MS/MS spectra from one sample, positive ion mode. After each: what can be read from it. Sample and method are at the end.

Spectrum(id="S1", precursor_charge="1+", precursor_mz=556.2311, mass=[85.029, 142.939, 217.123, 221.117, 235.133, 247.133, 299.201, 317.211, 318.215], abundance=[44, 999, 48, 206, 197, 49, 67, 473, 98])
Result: Unassigned. Retention time: 4.1 min.

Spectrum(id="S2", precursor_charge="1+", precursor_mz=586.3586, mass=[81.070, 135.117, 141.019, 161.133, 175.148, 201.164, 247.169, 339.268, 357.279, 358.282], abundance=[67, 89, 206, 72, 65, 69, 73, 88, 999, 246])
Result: C30H52NO10+; most likely C30H48O10 as [M+NH4]+. No structure assigned. Class: Steroids and steroid derivatives. Estimated probability 0.99. Retention time: 4.3 min.
Possible structures for C30H48O10 [M+NH4]+ (probability): CC(CCC(=O)O)C1CCC2C3C(O)CC4CC(OC5OC(C(=O)O)C(O)C(O)C5O)CCC4(C)C3CCC12C 0.14; chenodeoxycholoyl-24-O-(beta-glucuronate), CC(CCC(=O)OC1OC(C(=O)O)C(O)C(O)C1O)C1CCC2C3C(O)CC4CC(O)CCC4(C)C3CCC12C 0.11; hyodeoxycholate 6-O-(beta-glucuronate), CC(CCC(=O)O)C1CCC2C3CC(OC4OC(C(=O)O)C(O)C(O)C4O)C4CC(O)CCC4(C)C3CCC12C 0.06; deoxycholic acid 3-glucuronide, CC(CCC(=O)O)C1CCC2C3CCC4CC(OC5OC(C(=O)O)C(O)C(O)C5O)CCC4(C)C3CC(O)C12C 0.05; other 0.64

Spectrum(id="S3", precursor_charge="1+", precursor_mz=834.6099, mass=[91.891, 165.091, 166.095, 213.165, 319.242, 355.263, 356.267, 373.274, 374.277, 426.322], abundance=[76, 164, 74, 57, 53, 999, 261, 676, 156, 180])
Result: The ion is C48H84NO10+. Estimated probability 0.95. Retention time: 4.3 min.

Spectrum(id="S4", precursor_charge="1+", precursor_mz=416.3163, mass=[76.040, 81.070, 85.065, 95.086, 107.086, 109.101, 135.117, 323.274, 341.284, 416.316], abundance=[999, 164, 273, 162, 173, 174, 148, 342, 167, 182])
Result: Main product ions: 323.274 C24H35+, 76.040 C2H6NO2+. The ion is C26H42NO3+. Estimated probability 1.00. Retention time: 4.4 min.

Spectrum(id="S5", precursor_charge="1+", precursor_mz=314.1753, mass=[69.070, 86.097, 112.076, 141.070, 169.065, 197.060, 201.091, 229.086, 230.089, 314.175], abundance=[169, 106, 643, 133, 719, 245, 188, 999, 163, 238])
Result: The ion is C19H24NO3+. Class: Phenols. Estimated probability 1.00. Retention time: 4.4 min.

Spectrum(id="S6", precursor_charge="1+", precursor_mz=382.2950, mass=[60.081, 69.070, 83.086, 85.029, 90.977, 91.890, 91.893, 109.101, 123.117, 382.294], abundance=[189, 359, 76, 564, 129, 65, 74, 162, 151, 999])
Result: The ion is C22H40NO4+. Estimated probability 1.00. Retention time: 4.5 min.

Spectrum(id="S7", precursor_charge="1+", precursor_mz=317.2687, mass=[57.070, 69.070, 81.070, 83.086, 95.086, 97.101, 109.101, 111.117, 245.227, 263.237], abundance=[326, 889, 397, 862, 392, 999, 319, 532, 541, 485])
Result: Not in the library, but it fragments like FA 18:1;O2 offset by +2.0157 = +H2. Likely C18H36O4, observed as [M+H]+. The formula is firmer than the structure. Retention time: 4.6 min.

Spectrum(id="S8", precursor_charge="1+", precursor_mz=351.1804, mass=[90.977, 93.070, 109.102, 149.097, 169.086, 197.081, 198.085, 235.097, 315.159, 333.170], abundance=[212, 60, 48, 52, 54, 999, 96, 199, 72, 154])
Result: C19H27O6+; most likely C19H26O6 as [M+H]+. No structure assigned. Estimated probability 0.78. Retention time: 4.8 min.

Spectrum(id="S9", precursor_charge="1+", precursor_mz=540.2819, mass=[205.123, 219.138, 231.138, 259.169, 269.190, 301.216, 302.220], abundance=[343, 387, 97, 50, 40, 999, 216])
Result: C27H42NO10+; most likely C27H38O10 as [M+NH4]+. No structure assigned. Estimated probability 0.96. Retention time: 4.8 min.

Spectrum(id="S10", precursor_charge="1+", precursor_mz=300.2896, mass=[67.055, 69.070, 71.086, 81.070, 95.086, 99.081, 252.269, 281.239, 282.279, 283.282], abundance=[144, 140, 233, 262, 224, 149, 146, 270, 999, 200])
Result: Main product ions: 282.279 C18H36NO+, 81.070 C6H9+, 71.086 C5H11+. The ion is C18H38NO2+. Estimated probability 1.00. Retention time: 4.9 min.

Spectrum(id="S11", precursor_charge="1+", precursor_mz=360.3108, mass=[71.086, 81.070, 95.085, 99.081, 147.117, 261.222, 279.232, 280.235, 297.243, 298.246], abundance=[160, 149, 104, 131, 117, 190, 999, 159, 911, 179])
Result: C20H42NO4+; most likely C20H38O4 as [M+NH4]+. No structure assigned. Estimated probability 0.91. Retention time: 4.9 min.

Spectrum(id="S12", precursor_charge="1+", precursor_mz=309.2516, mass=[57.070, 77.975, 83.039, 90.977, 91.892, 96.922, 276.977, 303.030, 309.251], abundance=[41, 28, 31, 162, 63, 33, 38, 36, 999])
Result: Not annotated. Retention time: 5.0 min.

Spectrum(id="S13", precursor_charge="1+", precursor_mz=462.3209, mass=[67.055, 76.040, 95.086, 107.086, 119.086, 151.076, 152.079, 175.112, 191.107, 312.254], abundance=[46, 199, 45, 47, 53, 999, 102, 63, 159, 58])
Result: C27H44NO5+; most likely C27H43NO5 as [M+H]+. No structure assigned. Estimated probability 0.95. Retention time: 5.0 min.
Possible structures for C27H43NO5 [M+H]+ (probability): Cc1c(O)cc2c(c1C)OC(C)(CCCC(C)CCCC(C)CCC(=O)NCC(=O)O)CC2 (in silico) 0.20; other 0.80

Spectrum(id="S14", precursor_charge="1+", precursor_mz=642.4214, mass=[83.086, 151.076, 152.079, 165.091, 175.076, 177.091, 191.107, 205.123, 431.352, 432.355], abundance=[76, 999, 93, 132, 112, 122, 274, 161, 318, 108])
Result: Fragments: 431.352 C28H47O3+, 205.123 C13H17O2+, 191.107 C12H15O2+, 177.091 C11H13O2+, 165.091 C10H13O2+, 151.076 C9H11O2+. C34H60NO10+; most likely C34H56O10 as [M+NH4]+. No structure assigned. Estimated probability 0.97. Retention time: 5.0 min.

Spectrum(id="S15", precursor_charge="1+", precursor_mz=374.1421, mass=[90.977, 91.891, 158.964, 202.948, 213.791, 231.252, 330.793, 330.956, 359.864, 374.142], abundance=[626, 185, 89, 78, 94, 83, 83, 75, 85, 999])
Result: Not annotated. Retention time: 5.3 min.

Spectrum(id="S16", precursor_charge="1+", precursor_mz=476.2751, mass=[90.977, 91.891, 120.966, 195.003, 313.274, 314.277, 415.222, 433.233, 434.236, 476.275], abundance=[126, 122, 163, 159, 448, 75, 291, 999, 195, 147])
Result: Fragments: 433.233 C19H39NaO7P+, 415.222 C19H37NaO6P+, 313.274 C19H37O3+, 195.003 C3H9NaO6P+. Level 3: C21H44NO7P | [M+Na]+ | LPE 16:0 or isomer. Branching and the place of the chain on the backbone are not determined. Retention time: 5.3 min.

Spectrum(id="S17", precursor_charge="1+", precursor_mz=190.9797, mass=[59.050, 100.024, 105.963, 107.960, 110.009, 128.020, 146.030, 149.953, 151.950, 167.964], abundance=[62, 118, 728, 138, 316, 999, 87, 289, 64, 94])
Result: No confident match or formula. Retention time: 5.3 min.

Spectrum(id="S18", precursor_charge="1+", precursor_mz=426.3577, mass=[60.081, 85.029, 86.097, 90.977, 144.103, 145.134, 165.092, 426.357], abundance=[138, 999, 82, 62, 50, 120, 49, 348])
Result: [M+H]+ of CAR 18:1, C25H47NO4 (rule-based lipid annotation). Retention time: 5.5 min.

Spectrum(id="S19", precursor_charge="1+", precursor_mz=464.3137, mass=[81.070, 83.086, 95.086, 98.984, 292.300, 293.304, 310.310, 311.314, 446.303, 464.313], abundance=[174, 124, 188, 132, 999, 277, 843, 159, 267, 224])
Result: Level 3: C23H46NO6P | [M+H]+ | LPE O-18:2 or isomer. Retention time: 5.5 min.

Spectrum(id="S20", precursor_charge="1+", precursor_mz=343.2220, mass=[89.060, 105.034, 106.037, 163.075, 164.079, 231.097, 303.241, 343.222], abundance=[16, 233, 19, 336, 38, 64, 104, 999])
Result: Not annotated. Retention time: 5.6 min.

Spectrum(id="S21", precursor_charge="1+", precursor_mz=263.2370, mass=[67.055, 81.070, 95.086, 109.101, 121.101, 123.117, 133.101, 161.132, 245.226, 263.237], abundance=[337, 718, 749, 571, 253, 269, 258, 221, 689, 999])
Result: Main product ions: 95.086 C7H11+, 81.070 C6H9+. The ion is C18H31O+. Estimated probability 1.00. Retention time: 5.6 min.

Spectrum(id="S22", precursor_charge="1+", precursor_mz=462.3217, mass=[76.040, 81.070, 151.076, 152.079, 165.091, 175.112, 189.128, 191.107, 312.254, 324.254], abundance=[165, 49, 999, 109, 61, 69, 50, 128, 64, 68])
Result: Peaks explained: 151.076 C9H11O2+, 76.040 C2H6NO2+. The ion is C27H44NO5+. Estimated probability 1.00. Retention time: 5.7 min.

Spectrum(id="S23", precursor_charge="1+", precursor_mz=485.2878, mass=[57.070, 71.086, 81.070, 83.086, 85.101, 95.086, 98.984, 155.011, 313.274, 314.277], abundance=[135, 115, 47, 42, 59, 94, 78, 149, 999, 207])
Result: [M+H]+ of C22H45O9P. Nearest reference: LPG 16:0; the fit is partial. Branching and the place of the chain on the backbone are not determined. Retention time: 5.7 min.

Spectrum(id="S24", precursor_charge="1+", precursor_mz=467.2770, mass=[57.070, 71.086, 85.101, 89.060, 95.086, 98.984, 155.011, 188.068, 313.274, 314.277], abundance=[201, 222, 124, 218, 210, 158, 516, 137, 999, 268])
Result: The ion is C27H40NaO5+. This ion alone may not settle the call. Estimated probability 0.98. Retention time: 5.7 min.

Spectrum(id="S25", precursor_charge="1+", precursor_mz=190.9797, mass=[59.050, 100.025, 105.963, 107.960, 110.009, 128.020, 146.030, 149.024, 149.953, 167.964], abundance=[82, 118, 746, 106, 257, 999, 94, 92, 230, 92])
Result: No confident match or formula. Retention time: 5.8 min.

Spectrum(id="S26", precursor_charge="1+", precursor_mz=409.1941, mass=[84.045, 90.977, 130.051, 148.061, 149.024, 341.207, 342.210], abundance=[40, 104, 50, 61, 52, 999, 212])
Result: Unknown. Retention time: 5.8 min.

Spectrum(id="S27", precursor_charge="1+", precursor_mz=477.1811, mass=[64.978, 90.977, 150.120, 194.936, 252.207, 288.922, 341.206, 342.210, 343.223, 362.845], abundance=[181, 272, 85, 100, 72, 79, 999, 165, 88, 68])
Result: No annotation. Retention time: 5.8 min.

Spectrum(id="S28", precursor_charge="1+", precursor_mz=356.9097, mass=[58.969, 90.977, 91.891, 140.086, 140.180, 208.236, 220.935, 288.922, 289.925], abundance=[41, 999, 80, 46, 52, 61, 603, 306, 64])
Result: No annotation. Retention time: 5.8 min.

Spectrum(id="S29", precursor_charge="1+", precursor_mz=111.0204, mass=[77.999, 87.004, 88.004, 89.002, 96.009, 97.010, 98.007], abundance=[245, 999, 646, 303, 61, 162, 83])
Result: No confident match or formula. Retention time: 5.9 min.

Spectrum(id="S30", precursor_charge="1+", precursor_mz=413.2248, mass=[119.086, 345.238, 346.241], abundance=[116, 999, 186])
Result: Unassigned. Retention time: 5.9 min.

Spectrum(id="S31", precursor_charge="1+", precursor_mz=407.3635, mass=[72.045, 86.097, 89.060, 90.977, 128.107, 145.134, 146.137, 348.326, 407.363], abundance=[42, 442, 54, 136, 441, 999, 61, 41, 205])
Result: Peaks explained: 348.326 C23H42NO+, 145.134 C7H17N2O+, 128.107 C7H14NO+, 86.097 C5H12N+, 72.045 C3H6NO+. C25H47N2O2+; most likely C25H46N2O2 as [M+H]+. No structure assigned. Class: Carboximidic acids and derivatives. Estimated probability 0.94. Retention time: 6.0 min.

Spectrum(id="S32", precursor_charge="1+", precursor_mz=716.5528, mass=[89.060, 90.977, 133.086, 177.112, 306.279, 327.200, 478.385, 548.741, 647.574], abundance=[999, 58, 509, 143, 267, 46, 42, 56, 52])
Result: Fragment formulas: 306.279 C20H36NO+, 177.112 C8H17O4+, 133.086 C6H13O3+, 89.060 C4H9O2+. The ion is C36H78NO12+. Class: Organooxygen compounds. Estimated probability 0.91. Retention time: 6.4 min.

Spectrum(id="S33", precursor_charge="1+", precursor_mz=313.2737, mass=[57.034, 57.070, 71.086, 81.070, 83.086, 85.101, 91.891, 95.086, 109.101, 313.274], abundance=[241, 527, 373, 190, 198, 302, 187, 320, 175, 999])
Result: Peaks explained: 95.086 C7H11+, 85.101 C6H13+, 83.086 C6H11+, 71.086 C5H11+, 57.070 C4H9+, 57.034 C3H5O+. The ion is C19H37O3+. Class: Glycerolipids. Estimated probability 1.00. Retention time: 6.5 min.

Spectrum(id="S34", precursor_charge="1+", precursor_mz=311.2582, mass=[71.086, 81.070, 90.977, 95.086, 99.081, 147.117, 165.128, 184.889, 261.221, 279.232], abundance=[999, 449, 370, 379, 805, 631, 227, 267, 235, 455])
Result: Main product ions: 279.232 C18H31O2+, 147.117 C11H15+, 99.081 C6H11O+, 71.086 C5H11+. The ion is C19H35O3+. Estimated probability 1.00. Retention time: 6.5 min.

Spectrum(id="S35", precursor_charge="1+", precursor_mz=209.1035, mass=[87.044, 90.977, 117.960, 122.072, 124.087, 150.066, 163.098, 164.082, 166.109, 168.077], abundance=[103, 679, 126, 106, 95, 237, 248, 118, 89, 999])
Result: The ion is C9H13N4O2+. Estimated probability 0.94. Retention time: 7.2 min.

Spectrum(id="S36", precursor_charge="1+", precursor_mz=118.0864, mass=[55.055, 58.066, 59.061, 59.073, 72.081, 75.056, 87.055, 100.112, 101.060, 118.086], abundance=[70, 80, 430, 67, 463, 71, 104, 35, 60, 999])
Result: Peaks explained: 101.060 C5H9O2+, 72.081 C4H10N+, 58.066 C3H8N+, 55.055 C4H7+. The ion is C5H12NO2+. Estimated probability 0.99. Retention time: 7.4 min.

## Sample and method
Organism: Homo sapiens
MS platform: Q Exactive
Study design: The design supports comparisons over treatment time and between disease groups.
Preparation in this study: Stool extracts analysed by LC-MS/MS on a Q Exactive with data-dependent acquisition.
Clinical group: Crohn's disease
Time: week 2
Material: feces
Dataset: Untargeted Metabolomics Samples UCSD
